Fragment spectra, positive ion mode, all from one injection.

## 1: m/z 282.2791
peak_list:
  - [81.0701, 271, "C6H9+"]
  - [83.0858, 427, "C6H11+ loss of C12H25NO"]
  - [85.1014, 89, "C6H13+ loss of C12H23NO"]
  - [86.0601, 80, "C4H8NO+ loss of C14H28"]
  - [93.0701, 125, "C7H9+ loss of C11H27NO"]
  - [95.0856, 317, "C7H11+ loss of C11H25NO"]
  - [97.0650, 123, "C6H9O+ loss of C12H27N"]
  - [97.1013, 433, "C7H13+ loss of C11H23NO"]
  - [100.0758, 199, "C5H10NO+ loss of C13H26"]
  - [107.0856, 137, "C8H11+ loss of C10H25NO"]
  - [109.1012, 214, "C8H13+ loss of C10H23NO"]
  - [111.0806, 122, "C7H11O+ loss of C11H25N"]
  - [111.1170, 212, "C8H15+ loss of C10H21NO"]
  - [114.0914, 183, "C6H12NO+ loss of C12H24"]
  - [121.1013, 224]
  - [123.1168, 95, "C9H15+ loss of C9H21NO"]
  - [125.0962, 91, "C8H13O+ loss of C10H23N"]
  - [128.1071, 117, "C7H14NO+ loss of C11H22"]
  - [135.1168, 238, "C10H15+ loss of C8H21NO"]
  - [139.1118, 69, "C9H15O+ loss of C9H21N"]
  - [142.1227, 64, "C8H16NO+ loss of C10H20"]
  - [149.1324, 192, "C11H17+ loss of C7H19NO"]
  - [163.1485, 123]
  - [165.1641, 52, "C12H21+ loss of C6H15NO"]
  - [177.1635, 107]
  - [247.2422, 421, "C18H31+ loss of H2O + NH3"]
  - [265.2530, 346, "C18H33O+ loss of NH3"]
  - [282.2793, 999, "C18H36NO+ precursor"]
[M+H]+ of FA 18:1 amide, C18H35NO; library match, given at the level the spectrum supports. (fatty acid amide). Observed at 11.4 min.

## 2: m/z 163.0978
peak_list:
  - [79.0293, 12]
  - [81.0449, 369, "C4H5N2+ loss of C4H6N2"]
  - [82.0527, 396]
  - [83.0604, 13]
  - [95.0604, 106, "C5H7N2+ loss of C3H4N2"]
  - [97.0762, 118, "C5H9N2+ loss of C3H2N2"]
  - [98.0714, 33]
  - [105.0447, 14]
  - [110.0714, 21]
  - [120.0558, 18]
  - [121.0634, 10]
  - [121.0761, 36]
  - [122.0714, 999, "C6H8N3+ loss of C2H3N"]
  - [123.0791, 408]
  - [136.0871, 308, "C7H10N3+ loss of HCN"]
  - [140.0820, 241]
  - [146.0715, 28]
  - [163.0979, 976, "C8H11N4+ precursor"]
Composition C8H11N4+; not identified further. Observed at 11.4 min.

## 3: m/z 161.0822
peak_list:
  - [79.0293, 158, "C4H3N2+ loss of C4H6N2"]
  - [81.0450, 20]
  - [92.0495, 16]
  - [93.0448, 188, "C5H5N2+ loss of C3H4N2"]
  - [95.0606, 29]
  - [96.0444, 28]
  - [107.0604, 29]
  - [108.0560, 21]
  - [109.0761, 11]
  - [111.0554, 20]
  - [119.0606, 34]
  - [120.0558, 601, "C6H6N3+ loss of C2H3N"]
  - [121.0635, 999, "C6H7N3+•"]
  - [122.0713, 22]
  - [133.0645, 11]
  - [134.0714, 138, "C7H8N3+ loss of HCN"]
  - [135.0667, 13]
  - [138.0663, 114]
  - [144.0559, 15]
  - [161.0824, 925, "C8H9N4+ precursor"]
Composition C8H9N4+; not identified further. Observed at 11.4 min.

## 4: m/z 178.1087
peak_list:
  - [81.0450, 26]
  - [83.0607, 30]
  - [84.0557, 23]
  - [86.0238, 23]
  - [93.0448, 32]
  - [95.0605, 288, "C5H7N2+ loss of C3H5N3"]
  - [96.0557, 224, "C4H6N3+ loss of C4H6N2"]
  - [98.0714, 38]
  - [108.0559, 31]
  - [109.0761, 38]
  - [110.0714, 230, "C5H8N3+ loss of C3H4N2"]
  - [111.0791, 27]
  - [119.0604, 27]
  - [120.0557, 179, "C6H6N3+ loss of C2H6N2"]
  - [121.0635, 56]
  - [122.0714, 72, "C6H8N3+ loss of C2H4N2"]
  - [124.0871, 68, "C6H10N3+ loss of C2H2N2"]
  - [134.0713, 33]
  - [135.0665, 40]
  - [136.0745, 50]
  - [136.0869, 219, "C7H10N3+ loss of CH2N2"]
  - [137.0822, 999, "C6H9N4+ loss of C2H3N"]
  - [138.0898, 33]
  - [149.0822, 24]
  - [151.0977, 54, "C7H11N4+ loss of HCN"]
  - [154.0974, 24]
  - [161.0823, 896, "C8H9N4+ loss of NH3"]
  - [178.1087, 655, "C8H12N5+ precursor"]
Composition C8H12N5+; not identified further. Observed at 11.4 min.

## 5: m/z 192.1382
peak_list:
  - [81.0449, 15]
  - [83.0605, 18]
  - [91.0543, 20]
  - [95.0605, 17]
  - [97.0761, 17]
  - [98.0714, 17]
  - [100.0758, 53, "C5H10NO+ loss of C7H8"]
  - [108.0556, 24]
  - [109.0650, 30]
  - [109.0761, 50]
  - [110.0714, 82]
  - [111.0794, 33]
  - [112.0869, 46]
  - [119.0493, 999, "C8H7O+ loss of C4H11N"]
  - [122.0713, 20]
  - [124.0873, 34]
  - [125.0823, 18]
  - [134.0714, 43]
  - [136.0869, 25]
  - [138.1025, 22]
  - [149.0822, 77]
  - [150.0895, 21]
  - [150.1029, 52]
  - [151.0979, 103]
  - [152.1058, 33]
  - [165.1133, 16]
  - [175.0979, 99]
  - [192.1387, 805, "C12H18NO+ precursor"]
Composition C12H18NO+; not identified further. Class: Benzene and substituted derivatives. Observed at 11.4 min.

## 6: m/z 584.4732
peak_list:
  - [83.0856, 36, "C6H11+"]
  - [85.0761, 18]
  - [85.1014, 133, "C6H13+"]
  - [87.0443, 58, "C4H7O2+"]
  - [89.0599, 999, "C4H9O2+"]
  - [95.0859, 18]
  - [97.1012, 51, "C7H13+"]
  - [99.1171, 14, "C7H15+"]
  - [107.0708, 18, "C4H11O3+"]
  - [107.0854, 14]
  - [109.0646, 13]
  - [111.1169, 27, "C8H15+"]
  - [113.1324, 13, "C8H17+"]
  - [117.0911, 62, "C6H13O2+"]
  - [125.1318, 13, "C9H17+"]
  - [131.0704, 22, "C6H11O3+"]
  - [133.0861, 634]
  - [151.0975, 13]
  - [177.1122, 194, "C8H17O4+"]
  - [221.1391, 32, "C10H21O5+"]
  - [241.2530, 17, "C16H33O+"]
  - [283.1755, 35, "C12H27O7+"]
  - [285.2795, 75, "C18H37O2+"]
  - [327.2032, 20]
  - [329.3054, 35]
  - [371.2278, 111, "C16H35O9+"]
  - [567.4467, 95, "C30H63O9+ loss of NH3"]
  - [584.4755, 26, "C30H66NO9+ precursor"]
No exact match. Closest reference: Polidocanol, CCCCCCCCCCCCOCCOCCOCCOCCOCCOCCOCCOCCOCCO ([M+NH4]+ 600.4681), shifted by -15.9949 (-O). That gives C30H62O9 ([M+NH4]+). Reads as one oxygen fewer (a deoxy form). The link is tentative. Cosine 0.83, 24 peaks. Observed at 11.4 min.

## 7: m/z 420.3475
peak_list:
  - [79.0546, 27]
  - [81.0701, 96, "C6H9+"]
  - [83.0857, 51, "C6H11+"]
  - [85.0649, 24]
  - [93.0700, 74, "C7H9+"]
  - [94.0650, 25]
  - [95.0495, 48, "C6H7O+"]
  - [95.0855, 189, "C7H11+"]
  - [96.0805, 35]
  - [98.0964, 26]
  - [107.0856, 29]
  - [109.0649, 45, "C7H9O+"]
  - [121.0648, 75, "C8H9O+"]
  - [121.1010, 25]
  - [126.0913, 95, "C7H12NO+"]
  - [138.0915, 612, "C8H12NO+"]
  - [139.0759, 31]
  - [139.1111, 25]
  - [140.1071, 47, "C8H14NO+"]
  - [140.1441, 29]
  - [156.1022, 999, "C8H14NO2+"]
  - [156.1377, 40]
  - [158.1174, 156, "C8H16NO2+"]
  - [158.1541, 75, "C9H20NO+"]
  - [171.1380, 461, "C10H19O2+"]
  - [316.9889, 34]
  - [360.8339, 25]
  - [420.3509, 79, "C26H46NO3+ precursor"]
Composition C26H46NO3+; not identified further. Observed at 11.4 min.

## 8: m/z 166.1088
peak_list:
  - [83.0605, 13]
  - [84.0557, 14]
  - [107.0604, 12]
  - [123.0919, 11]
  - [124.0870, 184, "C6H10N3+ loss of CH2N2"]
  - [125.0822, 999, "C5H9N4+ loss of C2H3N"]
  - [148.0867, 11]
  - [149.0821, 175, "C7H9N4+ loss of NH3"]
  - [166.1090, 317, "C7H12N5+ precursor"]
Composition C7H12N5+; not identified further. Observed at 11.4 min.

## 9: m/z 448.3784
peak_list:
  - [81.0701, 43, "C6H9+"]
  - [84.0809, 99, "C5H10N+"]
  - [85.0650, 999, "C5H9O+"]
  - [93.0700, 65, "C7H9+"]
  - [95.0857, 60, "C7H11+"]
  - [97.1013, 38]
  - [105.0702, 29]
  - [107.0856, 157, "C8H11+"]
  - [108.0811, 79, "C7H10N+"]
  - [109.0650, 32]
  - [109.1018, 24]
  - [121.1012, 180]
  - [123.0803, 59]
  - [125.0962, 70, "C8H13O+"]
  - [131.0859, 111, "C10H11+"]
  - [133.1008, 20]
  - [139.1121, 44, "C9H15O+"]
  - [147.8927, 20]
  - [148.1122, 152, "C10H14N+"]
  - [149.0963, 446]
  - [166.1228, 576, "C10H16NO+"]
  - [167.1069, 337, "C10H15O2+"]
  - [184.1329, 25]
  - [186.1491, 25]
  - [247.2422, 24]
  - [265.2523, 21]
  - [282.2803, 76, "C18H36NO+ loss of C10H14O2"]
  - [430.3674, 37]
Composition C28H50NO3+; not identified further. Observed at 11.5 min.

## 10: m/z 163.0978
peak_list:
  - [79.0293, 11]
  - [81.0449, 353, "C4H5N2+ loss of C4H6N2"]
  - [82.0527, 405]
  - [95.0605, 106, "C5H7N2+ loss of C3H4N2"]
  - [97.0761, 122, "C5H9N2+ loss of C3H2N2"]
  - [98.0713, 32]
  - [105.0335, 11]
  - [105.0446, 14]
  - [107.0604, 14]
  - [110.0713, 20]
  - [120.0558, 20]
  - [121.0637, 10]
  - [121.0760, 38]
  - [122.0714, 999, "C6H8N3+ loss of C2H3N"]
  - [123.0792, 406]
  - [136.0871, 320, "C7H10N3+ loss of HCN"]
  - [140.0819, 234]
  - [146.0713, 26]
  - [163.0979, 957, "C8H11N4+ precursor"]
Composition C8H11N4+; not identified further. Observed at 11.5 min.

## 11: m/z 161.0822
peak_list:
  - [79.0293, 201, "C4H3N2+ loss of C4H6N2"]
  - [81.0449, 17]
  - [92.0497, 14]
  - [93.0448, 217, "C5H5N2+ loss of C3H4N2"]
  - [94.0401, 15]
  - [95.0604, 29]
  - [96.0444, 40]
  - [105.0699, 12]
  - [107.0605, 28]
  - [108.0555, 16]
  - [111.0554, 21]
  - [119.0605, 34]
  - [120.0557, 633, "C6H6N3+ loss of C2H3N"]
  - [121.0635, 999, "C6H7N3+•"]
  - [122.0714, 14]
  - [134.0714, 149, "C7H8N3+ loss of HCN"]
  - [135.0664, 24]
  - [138.0664, 124]
  - [144.0558, 11]
  - [161.0824, 993, "C8H9N4+ precursor"]
Composition C8H9N4+; not identified further. Observed at 11.5 min.

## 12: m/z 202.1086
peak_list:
  - [79.0293, 72, "C4H3N2+ loss of C6H9N3"]
  - [81.0451, 16]
  - [83.0607, 10]
  - [93.0448, 78, "C5H5N2+ loss of C5H7N3"]
  - [95.0605, 23]
  - [107.0604, 15]
  - [107.0856, 22]
  - [111.0553, 10]
  - [119.0603, 25]
  - [120.0557, 185, "C6H6N3+ loss of C4H6N2"]
  - [121.0635, 45]
  - [122.0714, 18]
  - [124.0872, 12]
  - [128.1433, 28]
  - [129.1469, 52]
  - [134.0713, 71, "C7H8N3+ loss of C3H4N2"]
  - [136.0870, 25]
  - [149.0823, 14]
  - [149.0962, 27]
  - [150.0667, 17]
  - [161.0824, 999, "C8H9N4+ loss of C2H3N"]
  - [162.0903, 40]
  - [167.1067, 70]
  - [175.0978, 45, "C9H11N4+ loss of HCN"]
  - [179.0929, 199]
  - [202.1088, 433, "C10H12N5+ precursor"]
Composition C10H12N5+; not identified further. Observed at 11.5 min.

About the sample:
Source given for the study: environmental samples
Instrument: Q Exactive
Study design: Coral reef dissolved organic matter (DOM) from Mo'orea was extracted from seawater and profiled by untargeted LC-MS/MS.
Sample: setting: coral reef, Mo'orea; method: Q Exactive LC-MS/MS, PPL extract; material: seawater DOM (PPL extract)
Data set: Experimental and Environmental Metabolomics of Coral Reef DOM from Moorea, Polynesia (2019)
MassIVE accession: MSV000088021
